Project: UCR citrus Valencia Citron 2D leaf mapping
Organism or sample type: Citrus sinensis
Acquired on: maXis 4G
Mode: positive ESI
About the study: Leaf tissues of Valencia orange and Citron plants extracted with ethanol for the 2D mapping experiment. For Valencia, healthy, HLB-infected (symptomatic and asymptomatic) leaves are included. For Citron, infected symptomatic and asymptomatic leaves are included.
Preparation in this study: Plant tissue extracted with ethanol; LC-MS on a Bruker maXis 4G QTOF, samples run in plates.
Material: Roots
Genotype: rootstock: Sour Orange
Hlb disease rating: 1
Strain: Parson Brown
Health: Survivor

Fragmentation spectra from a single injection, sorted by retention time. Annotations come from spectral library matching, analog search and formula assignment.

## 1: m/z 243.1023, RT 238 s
  89.0584 0.02
  126.0459 0.02
  131.0482 0.04 <C9H7O+>
  159.0403 0.03
  161.0597 0.02 <C10H9O2+ (C5H6O lost)>
  173.0587 0.07 <C11H9O2+ (C4H6O lost)>
  175.0367 0.07
  185.0596 0.02 <C12H9O2+ (C3H6O lost)>
  187.0331 0.03
  189.0546 0.21 <C11H9O3+ (C4H6 lost)>
  201.0550 0.07 <C12H9O3+ (C3H6 lost)>
  201.0913 0.03 <C13H13O2+ (C2H2O lost)>
  203.0682 0.07
  211.0794 0.03
  212.0535 0.03
  212.0854 0.05
  213.0564 0.05 <C13H9O3+ (C2H6 lost)>
  214.0589 0.03
  215.0600 0.02
  240.9442 0.02
  241.1056 0.03
  243.1018 1.00 <C15H15O3+ (precursor)>
Assignment: Ion formula C15H15O3+; adduct and structure open. Class: Coumarins and derivatives. Confidence 0.98.
Chance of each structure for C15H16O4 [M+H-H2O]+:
0.18 Auraptenol, C=C(C)C(O)Cc1c(OC)ccc2ccc(=O)oc12
0.12 Micromarin F, COc1ccc2ccc(=O)oc2c1CC=C(C)CO
0.70 not listed

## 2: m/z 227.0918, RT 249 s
  148.0527 0.06
  149.0587 0.04 <C9H9O2+ (C2H6O3 lost)>
  151.0420 0.01
  166.0605 0.02
  169.0496 0.02 <C8H9O4+ (C3H6O lost)>
  170.0583 0.01
  176.0444 0.02
  177.0511 0.03
  184.9685 0.03
  185.0782 0.01
  193.0508 0.01 <C10H9O4+ (CH6O lost)>
  194.0573 0.11
  197.0454 0.07 <C9H9O5+ (C2H6 lost)>
  198.0594 0.01
  207.9850 0.01
  209.0802 0.14 <C11H13O4+ (H2O lost)>
  210.0806 0.02
  212.0708 0.06
  213.0470 0.01
  213.0694 0.02
  214.0653 0.01
  227.0917 1.00 <C11H15O5+ (precursor)>
Assignment: Likely formula C11H14O5 ([M+H]+, ion C11H15O5+). Class: Organooxygen compounds. Confidence 0.97.

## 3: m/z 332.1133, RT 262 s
  149.0595 0.06 <C9H9O2+>
  214.0486 0.02 <C12H8NO3+>
  228.0619 0.02
  231.0472 0.02
  242.0409 0.02
  243.0526 0.02
  244.0641 0.04
  245.0320 0.02
  256.0599 0.03 <C14H10NO4+ (C3H8O2 lost)>
  257.0545 0.02
  259.0503 0.02
  260.0523 0.11
  261.0602 0.02
  273.0604 0.03
  274.0723 0.08 <C14H12NO5+ (C3H6O lost)>
  275.0918 0.02 <C15H15O5+ (C2H3NO lost)>
  280.0419 0.02
  299.0785 0.03
  302.0676 0.11 <C15H12NO6+ (C2H6 lost)>
  317.0887 0.35
  318.0963 0.09 <C16H16NO6+ (CH2 lost)>
  332.1125 1.00 <C17H18NO6+ (precursor)>
Assignment: Likely formula C17H17NO6 ([M+H]+, ion C17H18NO6+). Class: Quinolines and derivatives. Confidence 0.95.

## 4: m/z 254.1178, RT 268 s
  105.0331 1.00 <C7H5O+>
  106.0368 0.06
  254.1178 0.96 <C16H16NO2+ (precursor)>
Assignment: Ion formula C16H16NO2+; adduct and structure open. Confidence 0.98.

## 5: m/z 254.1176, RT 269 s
  105.0331 1.00 <C7H5O+>
  106.0370 0.09
  254.1174 0.94 <C16H16NO2+ (precursor)>
Assignment: Ion formula C16H16NO2+; adduct and structure open. Confidence 0.98.

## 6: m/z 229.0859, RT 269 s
  130.0774 0.02
  131.0476 0.06
  155.0648 0.02
  159.0442 0.09 <C10H7O2+ (C4H6O lost)>
  161.0583 0.02 <C10H9O2+ (C4H4O lost)>
  171.0450 0.02 <C11H7O2+ (C3H6O lost)>
  173.0551 0.06
  173.0925 0.04
  174.0678 0.02
  175.0398 0.28 <C10H7O3+ (C4H6 lost)>
  179.0924 0.02
  183.0761 0.02
  185.0578 0.03
  187.0379 0.13 <C11H7O3+ (C3H6 lost)>
  187.0680 0.02
  200.9463 0.03
  201.0558 0.06 <C12H9O3+ (C2H4 lost)>
  203.8299 0.02
  211.0872 0.02
  213.0522 0.02
  214.0635 0.06
  229.0874 1.00 <C14H13O3+ (precursor)>
Assignment: Ion formula C14H13O3+; adduct and structure open. Confidence 1.00.
Chance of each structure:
0.04 2,2-dimethylpyrano[2,3-b]chromen-5-one, CC1(C)C=Cc2c(oc3ccccc3c2=O)O1 as [M+H]+
0.04 Marmesin, CC(C)(O)C1Cc2cc3ccc(=O)oc3cc2O1 as [M+H-H2O]+
0.03 CC1(C)Oc2ccc3ccc(=O)oc3c2CC1O as [M+H-H2O]+
0.89 not listed

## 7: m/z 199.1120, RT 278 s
  128.0635 0.03
  129.0710 0.04 <C10H9+ (C4H6O lost)>
  141.0712 0.02 <C11H9+ (C3H6O lost)>
  145.0650 0.01 <C10H9O+ (C4H6 lost)>
  155.0876 0.02
  156.9587 0.02
  157.0658 0.16 <C11H9O+ (C3H6 lost)>
  158.0065 0.03
  158.0718 0.06
  159.0801 0.02 <C11H11O+ (C3H4 lost)>
  165.0701 0.02 <C13H9+ (CH6O lost)>
  169.0658 0.04 <C12H9O+ (C2H6 lost)>
  171.0804 0.15 <C12H11O+ (C2H4 lost)>
  171.1172 0.06 <C13H15+ (CO lost)>
  172.0857 0.03
  174.9729 0.10
  176.9812 0.03
  181.0615 0.02
  181.0973 0.03
  184.0894 0.08
  192.9832 0.02
  199.1120 1.00 <C14H15O+ (precursor)>
Assignment: Ion formula C14H15O+; adduct and structure open. Confidence 1.00.

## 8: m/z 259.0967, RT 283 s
  128.0611 0.03
  161.0583 0.06 <C10H9O2+ (C5H6O2 lost)>
  171.0801 0.04 <C12H11O+ (C3H4O3 lost)>
  189.0109 0.03
  189.0586 0.04
  190.0256 0.06
  191.0363 0.05
  199.0772 0.05 <C13H11O2+ (C2H4O2 lost)>
  201.0542 0.04 <C12H9O3+ (C3H6O lost)>
  202.0676 0.03
  205.0502 0.27 <C11H9O4+ (C4H6 lost)>
  212.0487 0.04
  217.0495 0.07 <C12H9O4+ (C3H6 lost)>
  217.0812 0.06
  218.0742 0.03
  227.0688 0.09 <C14H11O3+ (CH4O lost)>
  229.0498 0.08 <C13H9O4+ (C2H6 lost)>
  231.0640 0.04 <C13H11O4+ (C2H4 lost)>
  234.9523 0.06
  243.0706 0.04
  254.9614 0.05
  259.0963 1.00 <C15H15O4+ (precursor)>
Assignment: Ion formula C15H15O4+; adduct and structure open. Confidence 0.97.

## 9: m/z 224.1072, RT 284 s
  105.0333 1.00 <C7H5O+>
  106.0369 0.06
  224.1070 0.91 <C15H14NO+ (precursor)>
Assignment: Ion formula C15H14NO+; adduct and structure open. Confidence 1.00.

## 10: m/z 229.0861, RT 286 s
  131.0488 0.03 <C9H7O+ (C5H6O2 lost)>
  147.0443 0.03 <C9H7O2+ (C5H6O lost)>
  155.0878 0.01
  159.0441 0.04 <C10H7O2+ (C4H6O lost)>
  173.0567 0.01
  175.0391 0.25 <C10H7O3+ (C4H6 lost)>
  176.0420 0.01
  186.0672 0.01
  187.0377 0.07 <C11H7O3+ (C3H6 lost)>
  187.0770 0.02 <C12H11O2+ (C2H2O lost)>
  188.0437 0.01
  189.0547 0.01
  201.0551 0.02 <C12H9O3+ (C2H4 lost)>
  201.0919 0.01
  211.0748 0.01
  213.0547 0.01 <C13H9O3+ (CH4 lost)>
  214.0606 0.01
  229.0859 1.00 <C14H13O3+ (precursor)>
Assignment: Ion formula C14H13O3+; adduct and structure open. Confidence 1.00.

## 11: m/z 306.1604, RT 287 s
  116.0485 0.09 <C8H6N+>
  130.0626 0.08
  134.0598 1.00 <C8H8NO+>
  135.0596 0.06
  144.0461 0.06
  144.0815 0.03
  173.1152 0.04
  175.0862 0.10 <C10H11N2O+>
  189.1018 0.15 <C11H13N2O+>
  199.0915 0.04
  247.1212 0.10 <C17H15N2+ (C2H5NO lost)>
  263.1180 0.05 <C17H15N2O+ (C2H5N lost)>
  275.1190 0.20 <C18H15N2O+ (CH5N lost)>
  282.0911 0.04
  291.0954 0.04
  306.1612 0.77 <C19H20N3O+ (precursor)>
Assignment: Likely formula C19H19N3O ([M+H]+, ion C19H20N3O+). Confidence 0.95.

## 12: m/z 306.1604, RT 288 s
  116.0498 0.04 <C8H6N+>
  132.0843 0.03
  134.0596 0.95 <C8H8NO+>
  135.0619 0.12
  144.0458 0.04 <C9H6NO+>
  171.0912 0.06 <C11H11N2+>
  173.1060 0.04
  175.0856 0.11 <C10H11N2O+>
  189.1042 0.12
  199.0851 0.06 <C12H11N2O+>
  247.1226 0.17 <C17H15N2+ (C2H5NO lost)>
  248.1282 0.04
  275.0769 0.03
  275.1185 0.17 <C18H15N2O+ (CH5N lost)>
  276.1254 0.06
  288.1474 0.08 <C19H18N3+ (H2O lost)>
  294.1031 0.03
  306.1594 1.00 <C19H20N3O+ (precursor)>
Assignment: Likely formula C19H19N3O ([M+H]+, ion C19H20N3O+). Confidence 0.97.

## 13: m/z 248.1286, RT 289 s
  143.0874 0.20
  158.0716 0.17
  170.0981 0.14
  171.0812 0.16 <C12H11O+ (C2H7NO2 lost)>
  173.1011 0.14
  175.0401 0.12 <C10H7O3+ (C4H11N lost)>
  176.0699 0.15 <C10H10NO2+ (C4H8O lost)>
  179.0603 0.10
  180.0677 0.10
  183.0814 0.26 <C13H11O+ (CH7NO2 lost)>
  184.0881 0.12
  188.0849 0.14
  190.0864 0.15 <C11H12NO2+ (C3H6O lost)>
  192.0699 0.12
  198.0909 0.10 <C13H12NO+ (CH6O2 lost)>
  202.1224 0.10 <C13H16NO+ (CH2O2 lost)>
  203.1093 0.10
  215.1007 0.24
  216.1034 0.14 <C13H14NO2+ (CH4O lost)>
  230.1177 0.12 <C14H16NO2+ (H2O lost)>
  231.1237 0.39
  248.1293 1.00 <C14H18NO3+ (precursor)>
Assignment: Ion formula C14H18NO3+; adduct and structure open. Confidence 0.98.

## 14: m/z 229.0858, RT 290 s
  109.0986 0.10
  117.0699 0.03 <C9H9+>
  128.0569 0.05
  149.0818 0.04
  154.0736 0.03
  160.0488 0.03
  161.0964 0.04
  167.0842 0.04 <C13H11+ (CH2O3 lost)>
  169.1001 0.03
  175.0385 0.43 <C10H7O3+ (C4H6 lost)>
  181.0655 0.03 <C13H9O+ (CH4O2 lost)>
  186.0708 0.04
  189.0524 0.05
  193.1583 0.05
  204.9634 0.03
  209.9828 0.03
  211.0756 0.03 <C14H11O2+ (H2O lost)>
  211.1709 0.03
  213.0555 0.03 <C13H9O3+ (CH4 lost)>
  214.0620 0.06
  219.0904 0.03
  229.0856 1.00 <C14H13O3+ (precursor)>
Assignment: Ion formula C14H13O3+; adduct and structure open. Confidence 0.97.
Chance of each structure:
0.07 Marmesin, CC(C)(O)C1Cc2cc3ccc(=O)oc3cc2O1 as [M+H-H2O]+
0.03 2-prop-1-en-2-yl-2,3-dihydrofuro[2,3-g]chromen-6-one, C=C(C)C1Cc2cc3oc(=O)ccc3cc2O1 as [M+H]+
0.90 not listed

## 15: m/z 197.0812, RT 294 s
  119.0472 0.02
  123.0800 0.02 <C8H11O+ (C2H2O3 lost)>
  133.0638 0.04 <C9H9O+ (CH2O2 + H2O lost)>
  151.0767 0.16 <C9H11O2+ (CH2O2 lost)>
  155.0711 0.06 <C8H11O3+ (C2H2O lost)>
  167.0361 0.02
  179.0704 0.43 <C10H11O3+ (H2O lost)>
  180.0750 0.04
  197.0808 1.00 <C10H13O4+ (precursor)>
Assignment: Neutral formula C10H12O4 ([M+H]+); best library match Xanthoxylin, SMILES COc1cc(O)c(C(C)=O)c(OC)c1. Class: Organooxygen compounds.

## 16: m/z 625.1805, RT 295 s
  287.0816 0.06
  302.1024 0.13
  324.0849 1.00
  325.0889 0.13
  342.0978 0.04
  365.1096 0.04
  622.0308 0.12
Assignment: Ion formula C32H30N2NaO10+; adduct and structure open. Confidence 0.98.

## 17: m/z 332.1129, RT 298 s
  149.0576 0.07
  174.9641 0.02
  214.0842 0.03
  218.0770 0.02
  228.0648 0.04 <C13H10NO3+>
  229.0730 0.03
  242.0898 0.03
  243.0866 0.08 <C11H15O6+ (C6H3N lost)>
  251.0452 0.02
  259.0468 0.08
  271.0832 0.09
  272.0936 0.03 <C15H14NO4+ (C2H4O2 lost)>
  283.9921 0.04
  288.0857 0.04 <C15H14NO5+ (C2H4O lost)>
  294.9010 0.03
  299.0802 0.15
  300.0829 0.06
  300.9142 0.03
  302.0683 0.16 <C15H12NO6+ (C2H6 lost)>
  317.0923 0.27
  330.0957 0.07
  332.1129 1.00 <C17H18NO6+ (precursor)>
Assignment: Likely formula C17H17NO6 ([M+H]+, ion C17H18NO6+). Class: Quinolines and derivatives. Confidence 0.99.

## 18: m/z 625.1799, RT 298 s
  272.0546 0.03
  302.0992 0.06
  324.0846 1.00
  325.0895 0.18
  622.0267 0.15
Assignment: Ion formula C32H30N2NaO10+; adduct and structure open. Confidence 0.98.

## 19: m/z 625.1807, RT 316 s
  274.2765 0.04
  282.0764 0.22 <C16H12NO4+>
  302.1003 0.13
  303.1062 0.05
  324.0840 1.00
  325.0881 0.16
  340.1172 0.05
  622.0320 0.08
  623.0293 0.04
Assignment: Ion formula C32H30N2NaO10+; adduct and structure open. Confidence 0.98.

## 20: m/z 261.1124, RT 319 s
  149.0605 0.05 <C9H9O2+>
  177.0554 0.16 <C10H9O3+ (C5H8O lost)>
  205.0493 1.00 <C11H9O4+ (C4H8 lost)>
  206.0528 0.11
  261.1121 0.39 <C15H17O4+ (precursor)>
Assignment: Ion formula C15H17O4+; adduct and structure open. Class: Coumarins and derivatives. Confidence 1.00.

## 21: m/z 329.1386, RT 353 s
  85.0652 0.10 <C5H9O+>
  175.0392 0.21 <C10H7O3+>
  189.0567 0.04
  217.0849 0.04
  227.0702 0.52 <C14H11O3+>
  228.0734 0.09
  229.0865 0.06 <C14H13O3+>
  245.0809 1.00 <C14H13O4+ (C5H8O lost)>
  246.0854 0.12
  327.1593 0.04
  329.1377 0.57 <C19H21O5+ (precursor)>
Assignment: Ion formula C19H21O5+; adduct and structure open. Confidence 1.00.
Chance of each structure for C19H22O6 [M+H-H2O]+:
0.13 CC(C)CC(=O)OC1C(O)c2c(ccc3ccc(=O)oc23)OC1(C)C
0.87 not listed

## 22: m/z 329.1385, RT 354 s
  85.0648 0.10 <C5H9O+>
  171.0810 0.03
  175.0396 0.19 <C10H7O3+>
  199.0763 0.05 <C13H11O2+>
  217.0864 0.06 <C13H13O3+>
  227.0700 0.54 <C14H11O3+>
  228.0731 0.09
  245.0807 1.00 <C14H13O4+ (C5H8O lost)>
  246.0849 0.12
  329.1389 0.53 <C19H21O5+ (precursor)>
Assignment: Ion formula C19H21O5+; adduct and structure open. Class: Coumarins and derivatives. Confidence 1.00.
Chance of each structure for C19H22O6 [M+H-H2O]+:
0.13 CC(C)CC(=O)OC1C(O)c2c(ccc3ccc(=O)oc23)OC1(C)C
0.87 not listed

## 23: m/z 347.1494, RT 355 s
  85.0644 0.13 <C5H9O+>
  128.0612 0.03
  175.0393 0.22 <C10H7O3+>
  176.0451 0.04
  199.0751 0.05 <C13H11O2+>
  203.0332 0.08 <C11H7O4+>
  203.0697 0.08 <C12H11O3+>
  215.0676 0.06
  217.0888 0.06
  227.0708 0.62 <C14H11O3+>
  228.0783 0.03
  245.0809 1.00 <C14H13O4+>
  246.0840 0.10
  325.1023 0.05
  329.1396 0.63 <C19H21O5+ (H2O lost)>
  330.1404 0.11
  347.1468 0.06 <C19H23O6+ (precursor)>
Assignment: Likely formula C19H22O6 ([M+H]+, ion C19H23O6+). Class: Coumarins and derivatives. Confidence 1.00.
Chance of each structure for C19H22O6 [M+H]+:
0.47 CC(C)CC(=O)OC1C(O)c2c(ccc3ccc(=O)oc23)OC1(C)C
0.08 CCC(C)C(=O)OC1C(O)c2c(ccc3ccc(=O)oc23)OC1(C)C
0.03 CC(C)CC(=O)OC1c2c(ccc3ccc(=O)oc23)OC(C)(C)C1O
0.42 not listed

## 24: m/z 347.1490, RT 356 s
  85.0647 0.15 <C5H9O+>
  143.0851 0.05 <C11H11+>
  172.0840 0.03
  175.0395 0.33 <C10H7O3+>
  176.0397 0.03
  187.0362 0.04
  189.0203 0.07
  199.0753 0.07 <C13H11O2+>
  203.0362 0.06
  203.0689 0.05 <C12H11O3+>
  217.0857 0.08 <C13H13O3+>
  227.0716 0.77 <C14H11O3+>
  228.0740 0.03
  229.0890 0.03
  245.0823 1.00 <C14H13O4+>
  246.0832 0.21
  325.1048 0.03
  329.1378 0.63 <C19H21O5+ (H2O lost)>
  330.1414 0.08
  347.1525 0.05 <C19H23O6+ (precursor)>
Assignment: Likely formula C19H22O6 ([M+H]+, ion C19H23O6+). Class: Coumarins and derivatives. Confidence 0.98.
Chance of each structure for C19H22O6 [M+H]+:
0.47 CC(C)CC(=O)OC1C(O)c2c(ccc3ccc(=O)oc23)OC1(C)C
0.08 CCC(C)C(=O)OC1C(O)c2c(ccc3ccc(=O)oc23)OC1(C)C
0.03 CC(C)CC(=O)OC1c2c(ccc3ccc(=O)oc23)OC(C)(C)C1O
0.42 not listed

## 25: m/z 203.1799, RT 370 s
  81.0691 0.09 <C6H9+>
  93.0693 0.03 <C7H9+>
  95.0839 0.07
  96.0887 0.03
  105.0692 0.06 <C8H9+ (C7H14 lost)>
  107.0855 0.04 <C8H11+ (C7H12 lost)>
  109.1003 0.08 <C8H13+ (C7H10 lost)>
  117.0681 0.03
  119.0852 0.10 <C9H11+ (C6H12 lost)>
  121.1015 0.04 <C9H13+ (C6H10 lost)>
  133.1018 0.11 <C10H13+ (C5H10 lost)>
  135.1177 0.05 <C10H15+ (C5H8 lost)>
  145.1044 0.03
  147.1168 0.23 <C11H15+ (C4H8 lost)>
  148.1197 0.03
  159.0372 0.03
  161.1296 0.09
  168.1864 0.04
  175.1464 0.08
  177.0533 0.08
  186.0510 0.04
  203.1799 1.00 <C15H23+ (precursor)>
Assignment: Ion formula C15H23+; adduct and structure open. Confidence 1.00.
